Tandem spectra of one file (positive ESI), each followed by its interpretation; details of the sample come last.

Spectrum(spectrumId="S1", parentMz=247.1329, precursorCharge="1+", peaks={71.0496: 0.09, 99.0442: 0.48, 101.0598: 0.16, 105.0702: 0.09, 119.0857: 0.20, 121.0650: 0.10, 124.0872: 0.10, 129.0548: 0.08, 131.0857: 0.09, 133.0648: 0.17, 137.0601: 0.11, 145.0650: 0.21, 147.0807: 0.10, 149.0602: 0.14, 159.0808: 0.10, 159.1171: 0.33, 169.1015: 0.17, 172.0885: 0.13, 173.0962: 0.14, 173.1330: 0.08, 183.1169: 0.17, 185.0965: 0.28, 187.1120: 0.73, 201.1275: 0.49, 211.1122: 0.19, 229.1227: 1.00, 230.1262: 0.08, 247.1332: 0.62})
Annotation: Composition C15H19O3+; not identified further. Estimated probability 1.00. Retention time: 5.6 min.
Peak formulas, by exact mass: 71.0496 = C4H7O+ (loss of C11H12O2); 99.0442 = C5H7O2+ (loss of C10H12O); 101.0598 = C5H9O2+ (loss of C10H10O); 105.0702 = C8H9+ (loss of C7H10O3); 119.0857 = C9H11+ (loss of C6H8O3); 121.0650 = C8H9O+ (loss of C7H10O2); 129.0548 = C6H9O3+ (loss of C9H10); 131.0857 = C10H11+ (loss of C5H8O3); 133.0648 = C9H9O+ (loss of C6H10O2); 137.0601 = C8H9O2+ (loss of C7H10O); 145.0650 = C10H9O+ (loss of C5H10O2); 147.0807 = C10H11O+ (loss of C5H8O2); 149.0602 = C9H9O2+ (loss of C6H10O); 159.0808 = C11H11O+ (loss of C4H8O2); 159.1171 = C12H15+ (loss of C3H4O3); 169.1015 = C13H13+ (loss of C2H6O3); 172.0885 = C12H12O+•; 173.0962 = C12H13O+ (loss of C3H6O2); 173.1330 = C13H17+ (loss of C2H2O3); 183.1169 = C14H15+ (loss of CH2O2 + H2O); 185.0965 = C13H13O+ (loss of C2H6O2); 187.1120 = C13H15O+ (loss of C2H4O2); 201.1275 = C14H17O+ (loss of CH2O2); 211.1122 = C15H15O+ (loss of 2 H2O); 229.1227 = C15H17O2+ (loss of H2O); 247.1332 = C15H19O3+ precursor

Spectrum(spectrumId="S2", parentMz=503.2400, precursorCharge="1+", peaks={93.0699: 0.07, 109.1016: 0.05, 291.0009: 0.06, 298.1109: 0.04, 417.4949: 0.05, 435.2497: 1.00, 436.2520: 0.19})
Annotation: Unknown. Retention time: 5.4 min.

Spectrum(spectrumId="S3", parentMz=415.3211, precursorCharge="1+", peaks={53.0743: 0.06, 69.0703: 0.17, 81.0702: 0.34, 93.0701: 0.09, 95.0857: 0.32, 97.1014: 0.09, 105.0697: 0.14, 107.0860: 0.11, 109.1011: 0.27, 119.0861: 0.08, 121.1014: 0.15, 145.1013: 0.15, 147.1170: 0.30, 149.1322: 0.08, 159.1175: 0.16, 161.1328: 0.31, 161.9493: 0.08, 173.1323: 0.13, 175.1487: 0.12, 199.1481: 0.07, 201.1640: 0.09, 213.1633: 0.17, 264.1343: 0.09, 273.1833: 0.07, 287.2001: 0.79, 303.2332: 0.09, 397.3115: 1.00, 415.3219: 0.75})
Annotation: Composition C27H43O3+; not identified further. Likely class: Steroids and steroid derivatives. Estimated probability 1.00. Retention time: 5.5 min.
Peak formulas, by exact mass: 69.0703 = C5H9+; 81.0702 = C6H9+; 93.0701 = C7H9+; 95.0857 = C7H11+; 97.1014 = C7H13+; 105.0697 = C8H9+; 107.0860 = C8H11+; 109.1011 = C8H13+; 119.0861 = C9H11+; 121.1014 = C9H13+; 145.1013 = C11H13+; 147.1170 = C11H15+; 149.1322 = C11H17+; 159.1175 = C12H15+; 161.1328 = C12H17+; 173.1323 = C13H17+; 175.1487 = C13H19+; 199.1481 = C15H19+; 201.1640 = C15H21+; 213.1633 = C16H21+; 287.2001 = C19H27O2+ (loss of C8H16O); 303.2332 = C20H31O2+ (loss of C7H12O); 397.3115 = C27H41O2+ (loss of H2O); 415.3219 = C27H43O3+ precursor

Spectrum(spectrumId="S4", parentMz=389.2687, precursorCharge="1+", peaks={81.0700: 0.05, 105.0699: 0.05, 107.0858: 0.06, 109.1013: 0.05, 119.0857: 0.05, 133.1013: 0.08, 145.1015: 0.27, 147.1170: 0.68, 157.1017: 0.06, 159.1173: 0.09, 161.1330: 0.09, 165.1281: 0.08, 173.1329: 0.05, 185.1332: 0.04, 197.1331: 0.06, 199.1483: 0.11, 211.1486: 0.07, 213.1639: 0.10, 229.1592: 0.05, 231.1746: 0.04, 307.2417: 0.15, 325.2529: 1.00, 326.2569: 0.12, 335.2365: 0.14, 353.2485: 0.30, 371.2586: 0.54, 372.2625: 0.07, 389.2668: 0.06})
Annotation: Composition C24H37O4+; not identified further. Likely class: Steroids and steroid derivatives. Estimated probability 1.00. Retention time: 5.5 min.
Peak formulas, by exact mass: 81.0700 = C6H9+; 105.0699 = C8H9+; 107.0858 = C8H11+; 109.1013 = C8H13+; 119.0857 = C9H11+; 133.1013 = C10H13+; 145.1015 = C11H13+; 147.1170 = C11H15+; 157.1017 = C12H13+; 159.1173 = C12H15+; 161.1330 = C12H17+; 165.1281 = C11H17O+; 173.1329 = C13H17+; 185.1332 = C14H17+; 197.1331 = C15H17+ (loss of C9H20O4); 199.1483 = C15H19+ (loss of C9H18O4); 211.1486 = C16H19+ (loss of C8H18O4); 213.1639 = C16H21+ (loss of C8H16O4); 229.1592 = C16H21O+ (loss of C8H16O3); 231.1746 = C16H23O+ (loss of C8H14O3); 307.2417 = C23H31+ (loss of CH6O4); 325.2529 = C23H33O+ (loss of CH2O2 + H2O); 335.2365 = C24H31O+ (loss of 3 H2O); 353.2485 = C24H33O2+ (loss of 2 H2O); 371.2586 = C24H35O3+ (loss of H2O); 389.2668 = C24H37O4+ precursor

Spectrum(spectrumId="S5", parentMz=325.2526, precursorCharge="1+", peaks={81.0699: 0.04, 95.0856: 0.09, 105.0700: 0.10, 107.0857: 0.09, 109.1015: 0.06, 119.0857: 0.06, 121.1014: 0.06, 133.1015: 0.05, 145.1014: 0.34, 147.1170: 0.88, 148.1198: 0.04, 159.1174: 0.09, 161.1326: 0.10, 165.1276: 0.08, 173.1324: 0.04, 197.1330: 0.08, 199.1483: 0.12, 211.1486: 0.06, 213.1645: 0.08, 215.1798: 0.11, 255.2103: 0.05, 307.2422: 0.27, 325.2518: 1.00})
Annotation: Composition C23H33O+; not identified further. Estimated probability 0.99. Retention time: 5.5 min.
Peak formulas, by exact mass: 81.0699 = C6H9+; 95.0856 = C7H11+; 105.0700 = C8H9+; 107.0857 = C8H11+; 109.1015 = C8H13+; 119.0857 = C9H11+; 121.1014 = C9H13+; 133.1015 = C10H13+ (loss of C13H20O); 145.1014 = C11H13+ (loss of C12H20O); 147.1170 = C11H15+ (loss of C12H18O); 159.1174 = C12H15+ (loss of C11H18O); 161.1326 = C12H17+ (loss of C11H16O); 165.1276 = C11H17O+ (loss of C12H16); 173.1324 = C13H17+ (loss of C10H16O); 197.1330 = C15H17+ (loss of C8H16O); 199.1483 = C15H19+ (loss of C8H14O); 211.1486 = C16H19+ (loss of C7H14O); 213.1645 = C16H21+ (loss of C7H12O); 215.1798 = C16H23+ (loss of C7H10O); 255.2103 = C19H27+ (loss of C4H6O); 307.2422 = C23H31+ (loss of H2O); 325.2518 = C23H33O+ precursor

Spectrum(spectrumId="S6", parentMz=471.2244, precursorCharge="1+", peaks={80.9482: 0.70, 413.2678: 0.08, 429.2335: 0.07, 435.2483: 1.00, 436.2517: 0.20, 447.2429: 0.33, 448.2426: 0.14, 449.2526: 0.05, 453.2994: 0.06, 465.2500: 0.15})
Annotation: No confident match or formula. Retention time: 5.4 min.

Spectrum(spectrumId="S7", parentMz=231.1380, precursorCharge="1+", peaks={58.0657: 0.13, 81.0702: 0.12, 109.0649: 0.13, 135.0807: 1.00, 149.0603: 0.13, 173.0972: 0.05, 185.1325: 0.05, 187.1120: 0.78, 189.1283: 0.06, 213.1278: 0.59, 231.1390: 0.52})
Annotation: Composition C15H19O2+; not identified further. Estimated probability 1.00. Retention time: 5.5 min.
Peak formulas, by exact mass: 81.0702 = C6H9+ (loss of C9H10O2); 109.0649 = C7H9O+ (loss of C8H10O); 135.0807 = C9H11O+ (loss of C6H8O); 149.0603 = C9H9O2+ (loss of C6H10); 173.0972 = C12H13O+ (loss of C3H6O); 185.1325 = C14H17+ (loss of CH2O2); 187.1120 = C13H15O+ (loss of C2H4O); 189.1283 = C13H17O+ (loss of C2H2O); 213.1278 = C15H17O+ (loss of H2O); 231.1390 = C15H19O2+ precursor

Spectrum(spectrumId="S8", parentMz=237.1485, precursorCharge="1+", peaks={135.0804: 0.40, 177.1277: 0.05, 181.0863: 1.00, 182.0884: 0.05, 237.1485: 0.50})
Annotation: Composition C14H21O3+; not identified further. Estimated probability 1.00. Retention time: 5.6 min.
Peak formulas, by exact mass: 135.0804 = C9H11O+ (loss of C5H10O2); 177.1277 = C12H17O+ (loss of C2H4O2); 181.0863 = C10H13O3+ (loss of C4H8); 237.1485 = C14H21O3+ precursor

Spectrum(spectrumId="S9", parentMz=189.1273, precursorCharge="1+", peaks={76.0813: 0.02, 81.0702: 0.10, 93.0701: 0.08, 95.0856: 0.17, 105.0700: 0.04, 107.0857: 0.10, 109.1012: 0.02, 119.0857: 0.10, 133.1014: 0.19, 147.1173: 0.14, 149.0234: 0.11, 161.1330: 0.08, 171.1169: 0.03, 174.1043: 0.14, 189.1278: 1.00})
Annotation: Composition C13H17O+; not identified further. Estimated probability 0.99. Retention time: 5.3 min.
Peak formulas, by exact mass: 81.0702 = C6H9+ (loss of C7H8O); 93.0701 = C7H9+ (loss of C6H8O); 95.0856 = C7H11+ (loss of C6H6O); 105.0700 = C8H9+ (loss of C5H8O); 107.0857 = C8H11+ (loss of C5H6O); 109.1012 = C8H13+ (loss of C5H4O); 119.0857 = C9H11+ (loss of C4H6O); 133.1014 = C10H13+ (loss of C3H4O); 147.1173 = C11H15+ (loss of C2H2O); 161.1330 = C12H17+ (loss of CO); 171.1169 = C13H15+ (loss of H2O); 174.1043 = C12H14O+•; 189.1278 = C13H17O+ precursor

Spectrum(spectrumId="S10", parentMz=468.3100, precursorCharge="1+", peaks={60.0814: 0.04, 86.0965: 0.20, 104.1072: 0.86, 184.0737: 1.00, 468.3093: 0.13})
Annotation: [M+H]+ of LPC 14:0, C22H46NO7P (rule-based lipid annotation). Retention time: 5.6 min.
Peak formulas, by exact mass: 60.0814 = C3H10N+; 86.0965 = C5H12N+; 104.1072 = C5H14NO+; 184.0737 = C5H15NO4P+; 468.3093 = C22H47NO7P+ precursor

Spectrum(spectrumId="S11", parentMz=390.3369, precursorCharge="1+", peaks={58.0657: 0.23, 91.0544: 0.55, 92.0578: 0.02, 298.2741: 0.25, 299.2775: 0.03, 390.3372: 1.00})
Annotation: Likely formula C25H44NO2 ([M]+, ion C25H44NO2+). Likely class: Benzene and substituted derivatives. Estimated probability 0.96. Retention time: 5.5 min.
Peak formulas, by exact mass: 58.0657 = C3H8N+; 91.0544 = C7H7+; 298.2741 = C18H36NO2+ (loss of C7H8); 390.3372 = C25H44NO2+ precursor
Structure candidates for C25H44NO2 [M]+, most likely first: 20% C[N+](C)(CCCCCCCCCCCCCCCC(=O)O)Cc1ccccc1 (in silico); 3% COC(=O)CCCCCCCCCCCCCC[N+](C)(C)Cc1ccccc1 (in silico); 77% other

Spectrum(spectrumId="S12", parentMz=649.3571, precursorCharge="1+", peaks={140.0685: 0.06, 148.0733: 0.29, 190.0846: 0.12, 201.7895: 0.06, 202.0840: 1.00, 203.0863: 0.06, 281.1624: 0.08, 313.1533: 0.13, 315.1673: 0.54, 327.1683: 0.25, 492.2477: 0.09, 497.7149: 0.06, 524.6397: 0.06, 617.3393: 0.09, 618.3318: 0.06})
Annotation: Unknown. Retention time: 5.4 min.

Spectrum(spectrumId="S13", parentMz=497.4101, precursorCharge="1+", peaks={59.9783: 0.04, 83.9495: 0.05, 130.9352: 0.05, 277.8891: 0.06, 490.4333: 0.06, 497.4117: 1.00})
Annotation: Unknown. Retention time: 5.5 min.

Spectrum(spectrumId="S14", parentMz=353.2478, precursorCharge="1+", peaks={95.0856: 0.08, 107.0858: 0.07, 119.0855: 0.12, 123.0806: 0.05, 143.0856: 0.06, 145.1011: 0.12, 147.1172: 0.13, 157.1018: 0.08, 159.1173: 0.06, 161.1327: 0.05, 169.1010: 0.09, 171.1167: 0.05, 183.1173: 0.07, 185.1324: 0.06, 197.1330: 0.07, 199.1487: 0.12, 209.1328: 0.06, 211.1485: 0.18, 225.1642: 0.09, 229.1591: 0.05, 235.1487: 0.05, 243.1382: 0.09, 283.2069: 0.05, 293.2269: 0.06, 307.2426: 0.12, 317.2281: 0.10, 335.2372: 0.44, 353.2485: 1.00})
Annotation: Composition C24H33O2+; not identified further. Likely class: Steroids and steroid derivatives. Possibly formed in the source. Estimated probability 1.00. Retention time: 5.5 min.
Peak formulas, by exact mass: 95.0856 = C7H11+; 107.0858 = C8H11+; 119.0855 = C9H11+; 123.0806 = C8H11O+; 143.0856 = C11H11+; 145.1011 = C11H13+; 147.1172 = C11H15+; 157.1018 = C12H13+ (loss of C12H20O2); 159.1173 = C12H15+ (loss of C12H18O2); 161.1327 = C12H17+ (loss of C12H16O2); 169.1010 = C13H13+ (loss of C11H20O2); 171.1167 = C13H15+ (loss of C11H18O2); 183.1173 = C14H15+ (loss of C10H18O2); 185.1324 = C14H17+ (loss of C10H16O2); 197.1330 = C15H17+ (loss of C9H16O2); 199.1487 = C15H19+ (loss of C9H14O2); 209.1328 = C16H17+ (loss of C8H16O2); 211.1485 = C16H19+ (loss of C8H14O2); 225.1642 = C17H21+ (loss of C7H12O2); 229.1591 = C16H21O+ (loss of C8H12O); 235.1487 = C18H19+ (loss of C6H14O2); 243.1382 = C16H19O2+ (loss of C8H14); 283.2069 = C20H27O+ (loss of C4H6O); 293.2269 = C22H29+ (loss of C2H4O2); 307.2426 = C23H31+ (loss of CH2O2); 335.2372 = C24H31O+ (loss of H2O); 353.2485 = C24H33O2+ precursor

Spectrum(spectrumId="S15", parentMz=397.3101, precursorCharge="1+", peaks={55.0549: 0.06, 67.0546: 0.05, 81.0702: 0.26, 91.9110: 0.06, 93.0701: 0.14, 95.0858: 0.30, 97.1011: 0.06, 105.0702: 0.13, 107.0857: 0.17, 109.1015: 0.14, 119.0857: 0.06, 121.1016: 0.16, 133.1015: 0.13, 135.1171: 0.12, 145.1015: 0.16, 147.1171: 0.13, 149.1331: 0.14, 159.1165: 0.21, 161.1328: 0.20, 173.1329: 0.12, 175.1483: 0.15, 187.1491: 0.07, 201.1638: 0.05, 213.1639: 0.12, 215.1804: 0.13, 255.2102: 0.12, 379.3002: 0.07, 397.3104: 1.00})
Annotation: Composition C27H41O2+; not identified further. Likely class: Steroids and steroid derivatives. Estimated probability 1.00. Retention time: 5.3 min.
Peak formulas, by exact mass: 55.0549 = C4H7+; 67.0546 = C5H7+; 81.0702 = C6H9+; 93.0701 = C7H9+; 95.0858 = C7H11+; 97.1011 = C7H13+; 105.0702 = C8H9+; 107.0857 = C8H11+; 109.1015 = C8H13+; 119.0857 = C9H11+; 121.1016 = C9H13+; 133.1015 = C10H13+; 135.1171 = C10H15+; 145.1015 = C11H13+; 147.1171 = C11H15+; 149.1331 = C11H17+; 159.1165 = C12H15+; 161.1328 = C12H17+; 173.1329 = C13H17+; 175.1483 = C13H19+; 187.1491 = C14H19+; 201.1638 = C15H21+ (loss of C12H20O2); 213.1639 = C16H21+ (loss of C11H20O2); 215.1804 = C16H23+ (loss of C11H18O2); 255.2102 = C19H27+ (loss of C8H14O2); 379.3002 = C27H39O+ (loss of H2O); 397.3104 = C27H41O2+ precursor
Structure candidates, most likely first: 22% 3beta,7alpha-Dihydroxy-5-cholestenoate, CC(CCCC(C)C1CCC2C3C(O)C=C4CC(O)CCC4(C)C3CCC12C)C(=O)O as [M+H-2H2O]+; 4% CC(CCCC(C)C1CCC2C3C=CC4=CC(O)CCC4(C)C3CCC12C)C(=O)O as [M+H-H2O]+; 4% 3beta,4beta-dihydroxycholest-5-en-26-oate, CC(CCCC(C)C1CCC2C3CC=C4C(O)C(O)CCC4(C)C3CCC12C)C(=O)O as [M+H-2H2O]+; 70% other

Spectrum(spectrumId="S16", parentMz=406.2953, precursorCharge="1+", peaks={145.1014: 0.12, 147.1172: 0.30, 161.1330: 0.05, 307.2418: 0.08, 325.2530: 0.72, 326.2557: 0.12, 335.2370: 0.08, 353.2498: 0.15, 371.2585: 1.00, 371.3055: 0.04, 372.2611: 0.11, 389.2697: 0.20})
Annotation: Composition C24H40NO4+; not identified further. Likely class: Steroids and steroid derivatives. Estimated probability 1.00. Retention time: 5.5 min.
Peak formulas, by exact mass: 145.1014 = C11H13+; 147.1172 = C11H15+; 161.1330 = C12H17+; 307.2418 = C23H31+ (loss of CH9NO4); 325.2530 = C23H33O+ (loss of CH7NO3); 335.2370 = C24H31O+ (loss of H9NO3); 371.2585 = C24H35O3+ (loss of H2O + NH3); 389.2697 = C24H37O4+ (loss of NH3)

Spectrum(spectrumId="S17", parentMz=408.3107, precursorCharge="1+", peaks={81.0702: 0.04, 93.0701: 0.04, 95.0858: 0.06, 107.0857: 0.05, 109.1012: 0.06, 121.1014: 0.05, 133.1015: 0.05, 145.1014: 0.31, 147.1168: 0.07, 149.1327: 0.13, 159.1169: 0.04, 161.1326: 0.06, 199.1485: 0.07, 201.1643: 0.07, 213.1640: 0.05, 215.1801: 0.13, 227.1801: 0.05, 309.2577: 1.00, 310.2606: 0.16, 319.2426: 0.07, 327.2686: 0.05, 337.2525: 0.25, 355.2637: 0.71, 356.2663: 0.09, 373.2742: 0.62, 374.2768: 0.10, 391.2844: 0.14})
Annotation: C24H38O4, [M+NH4]+: 12-Ketolithocholic acid or an isomer (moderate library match). CC(CCC(=O)O)C1CCC2C3CCC4CC(O)CCC4(C)C3CC(=O)C12C. (Steroids and steroid derivatives). Retention time: 5.4 min.
Peak formulas, by exact mass: 81.0702 = C6H9+; 93.0701 = C7H9+; 95.0858 = C7H11+; 107.0857 = C8H11+; 109.1012 = C8H13+; 121.1014 = C9H13+; 133.1015 = C10H13+; 145.1014 = C11H13+; 147.1168 = C11H15+; 149.1327 = C11H17+; 159.1169 = C12H15+; 161.1326 = C12H17+; 199.1485 = C15H19+; 201.1643 = C15H21+; 213.1640 = C16H21+ (loss of C8H21NO4); 215.1801 = C16H23+ (loss of C8H19NO4); 309.2577 = C23H33+ (loss of CH9NO4); 337.2525 = C24H33O+ (loss of H9NO3); 355.2637 = C24H35O2+ (loss of 2 H2O + NH3); 373.2742 = C24H37O3+ (loss of H2O + NH3); 391.2844 = C24H39O4+ (loss of NH3)

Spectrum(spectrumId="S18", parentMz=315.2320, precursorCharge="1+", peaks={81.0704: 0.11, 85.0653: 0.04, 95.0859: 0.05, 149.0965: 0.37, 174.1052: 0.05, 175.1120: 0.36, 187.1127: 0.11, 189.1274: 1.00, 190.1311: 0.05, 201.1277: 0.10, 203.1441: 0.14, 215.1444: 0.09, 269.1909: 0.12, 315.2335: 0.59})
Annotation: Composition C21H31O2+; not identified further. Estimated probability 0.98. Retention time: 5.3 min.
Peak formulas, by exact mass: 81.0704 = C6H9+; 85.0653 = C5H9O+; 95.0859 = C7H11+; 149.0965 = C10H13O+ (loss of C11H18O); 175.1120 = C12H15O+ (loss of C9H16O); 187.1127 = C13H15O+ (loss of C8H16O); 189.1274 = C13H17O+ (loss of C8H14O); 201.1277 = C14H17O+ (loss of C7H14O); 203.1441 = C14H19O+ (loss of C7H12O); 269.1909 = C19H25O+ (loss of C2H6O); 315.2335 = C21H31O2+ precursor

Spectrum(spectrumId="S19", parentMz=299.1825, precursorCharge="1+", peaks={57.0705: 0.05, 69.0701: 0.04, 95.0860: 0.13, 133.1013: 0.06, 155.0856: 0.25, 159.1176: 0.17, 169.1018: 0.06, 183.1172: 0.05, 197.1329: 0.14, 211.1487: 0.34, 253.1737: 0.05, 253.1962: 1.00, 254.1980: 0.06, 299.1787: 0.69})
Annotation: Unassigned. Retention time: 5.7 min.

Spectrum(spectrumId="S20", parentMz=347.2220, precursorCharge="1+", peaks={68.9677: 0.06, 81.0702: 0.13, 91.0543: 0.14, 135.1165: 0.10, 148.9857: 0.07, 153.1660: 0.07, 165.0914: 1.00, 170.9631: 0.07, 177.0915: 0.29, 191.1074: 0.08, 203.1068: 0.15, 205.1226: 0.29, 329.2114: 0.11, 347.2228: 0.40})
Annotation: Likely formula C21H30O4 ([M+H]+, ion C21H31O4+). Estimated probability 0.84. Retention time: 5.3 min.
Peak formulas, by exact mass: 81.0702 = C6H9+; 91.0543 = C7H7+; 135.1165 = C10H15+; 165.0914 = C10H13O2+ (loss of C11H18O2); 177.0915 = C11H13O2+ (loss of C10H18O2); 191.1074 = C12H15O2+ (loss of C9H16O2); 203.1068 = C13H15O2+ (loss of C8H16O2); 205.1226 = C13H17O2+ (loss of C8H14O2); 329.2114 = C21H29O3+ (loss of H2O); 347.2228 = C21H31O4+ precursor
Structure candidates for C21H30O4 [M+H]+, most likely first: 44% 7'-carboxy-alpha-tocotrienol, CC(=CCCC1(C)CCc2c(C)c(O)c(C)c(C)c2O1)CCC(=O)O; 17% CCOC(=O)C(C)=CCCC1(C)CCc2c(C)c(O)c(C)c(C)c2O1; 4% CC(=O)Oc1c(C)c(C)c2c(c1C)CCC(C)(CCCC1(C)CO1)O2; 35% other

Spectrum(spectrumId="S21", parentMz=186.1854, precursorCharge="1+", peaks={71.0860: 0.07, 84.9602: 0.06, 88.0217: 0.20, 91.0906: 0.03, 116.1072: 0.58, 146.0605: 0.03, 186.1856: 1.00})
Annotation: Likely formula C11H23NO ([M+H]+, ion C11H24NO+). Estimated probability 0.99. Retention time: 5.6 min.
Peak formulas, by exact mass: 71.0860 = C5H11+ (loss of C6H13NO); 116.1072 = C6H14NO+ (loss of C5H10); 186.1856 = C11H24NO+ precursor
Structure candidates for C11H23NO [M+H]+, most likely first: 12% CCC(C)CNC(=O)C(C)C(C)C (in silico); 8% N-[(2S)-2-methylbutyl]hexanamide, CCCCCC(=O)NCC(C)CC; 8% 3-methyl-N-(2-methylbutyl)pentanamide, CCC(C)CNC(=O)CC(C)CC; 7% N-pentylhexanamide, CCCCCNC(=O)CCCCC; 65% other

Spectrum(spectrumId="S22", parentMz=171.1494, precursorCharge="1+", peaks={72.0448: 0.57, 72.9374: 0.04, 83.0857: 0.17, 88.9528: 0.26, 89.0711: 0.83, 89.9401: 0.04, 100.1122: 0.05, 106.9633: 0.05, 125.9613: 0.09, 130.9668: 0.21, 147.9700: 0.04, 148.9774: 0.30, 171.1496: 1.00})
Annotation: Composition C9H19N2O+; not identified further. Estimated probability 0.96. Retention time: 5.5 min.
Peak formulas, by exact mass: 72.0448 = C3H6NO+ (loss of C6H13N); 83.0857 = C6H11+ (loss of C3H8N2O); 89.0711 = C3H9N2O+ (loss of C6H10); 100.1122 = C6H14N+ (loss of C3H5NO); 171.1496 = C9H19N2O+ precursor
Structure candidates for C9H18N2O [M+H]+, most likely first: 38% 3-Cyclohexyl-1,1-dimethylurea, CN(C)C(=O)NC1CCCCC1; 62% other

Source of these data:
Organism or sample type: Rattus norvegicus
Mass spectrometer: Q Exactive
Preparation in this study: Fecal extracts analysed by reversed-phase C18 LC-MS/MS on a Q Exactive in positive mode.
Treatment: prebiotic diet
Setting: chronic disruption of rhythms
Material: feces
Project: ONR Primary - Rat - fecal
Tags: ONR, Stool, metabolomics, sleep, GNPS
Repository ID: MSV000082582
